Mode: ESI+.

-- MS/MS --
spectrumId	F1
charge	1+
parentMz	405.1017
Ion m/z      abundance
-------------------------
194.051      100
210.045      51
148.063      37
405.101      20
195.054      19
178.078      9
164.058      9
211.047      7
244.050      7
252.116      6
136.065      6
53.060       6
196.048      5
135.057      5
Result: Likely formula C14H16N10OS2 ([M+H]+, ion C14H17N10OS2+). Likely class: Imidazopyrimidines. Retention time: 192 s.
Ranked candidates for C14H16N10OS2 [M+H]+: O=c1[nH]c2ncnc(NCCSSCCNc3ncnc4nc[nH]c34)c2[nH]1 0.19; c1nc(NCCSOSCCNc2ncnc3nc[nH]c23)c2[nH]cnc2n1 (in silico) 0.05; not listed 0.76
Peak formulas, by exact mass: m/z 135.057 C7H7N2O+; m/z 148.063 C6H6N5+; m/z 194.051 C7H8N5S+; m/z 210.045 C7H8N5OS+; m/z 405.101 C14H17N10OS2+ (precursor)

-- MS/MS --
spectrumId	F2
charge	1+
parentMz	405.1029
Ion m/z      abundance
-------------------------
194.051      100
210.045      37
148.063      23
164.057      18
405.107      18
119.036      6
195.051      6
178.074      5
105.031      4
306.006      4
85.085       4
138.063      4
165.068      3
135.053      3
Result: Likely formula C14H16N10OS2 ([M+H]+, ion C14H17N10OS2+). Likely class: Imidazopyrimidines. Retention time: 193 s.
Ranked candidates for C14H16N10OS2 [M+H]+: O=c1[nH]c2ncnc(NCCSSCCNc3ncnc4nc[nH]c34)c2[nH]1 0.19; c1nc(NCCSOSCCNc2ncnc3nc[nH]c23)c2[nH]cnc2n1 (in silico) 0.05; not listed 0.76
Peak formulas, by exact mass: m/z 119.036 C5H3N4+; m/z 178.074 C7H8N5O+; m/z 194.051 C7H8N5S+; m/z 210.045 C7H8N5OS+; m/z 405.107 C14H17N10OS2+ (precursor)

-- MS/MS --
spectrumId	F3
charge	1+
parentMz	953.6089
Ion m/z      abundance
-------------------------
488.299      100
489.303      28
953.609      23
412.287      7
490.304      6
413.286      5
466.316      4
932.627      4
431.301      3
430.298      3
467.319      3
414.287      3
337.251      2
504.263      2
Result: Ion formula C52H86N2NaO12+; adduct and structure open. Likely class: Steroids and steroid derivatives. Retention time: 340 s.
Peak formulas, by exact mass: m/z 412.287 C26H38NO3+; m/z 953.609 C52H86N2NaO12+ (precursor)

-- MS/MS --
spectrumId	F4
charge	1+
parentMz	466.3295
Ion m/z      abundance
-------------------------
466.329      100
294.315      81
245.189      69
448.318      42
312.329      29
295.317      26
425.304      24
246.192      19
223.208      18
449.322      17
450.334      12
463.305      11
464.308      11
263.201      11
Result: Ion formula C23H49NO6P+; adduct and structure open. Retention time: 501 s.
Peak formulas, by exact mass: m/z 223.208 C15H27O+; m/z 245.189 C17H25O+; m/z 294.315 C20H40N+; m/z 312.329 C20H42NO+; m/z 425.304 C21H46O6P+ (C2H3N lost); m/z 448.318 C23H47NO5P+ (H2O lost); m/z 466.329 C23H49NO6P+ (precursor)

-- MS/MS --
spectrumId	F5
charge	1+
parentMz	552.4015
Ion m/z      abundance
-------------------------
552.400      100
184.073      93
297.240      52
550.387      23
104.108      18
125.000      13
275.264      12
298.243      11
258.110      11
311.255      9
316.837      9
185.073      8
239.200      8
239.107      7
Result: [M+H]+ of LPC 20:0, C28H58NO7P (rule-based lipid annotation). Retention time: 509 s.
Peak formulas, by exact mass: m/z 104.108 C5H14NO+; m/z 125.000 C2H6O4P+; m/z 184.073 C5H15NO4P+; m/z 239.200 C15H27O2+; m/z 258.110 C8H21NO6P+; m/z 552.400 C28H59NO7P+ (precursor)

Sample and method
Sample origin: Tunicata
Instrument: Bruker Maxis qTOF
Preparation in this study: Tunicate extracts analysed on a Bruker Maxis qTOF mass spectrometer.
Sample metadata: material: tunicate extract; setting: South Africa marine collection; method: Bruker Maxis qTOF
Data set: South African Tunicate Collection
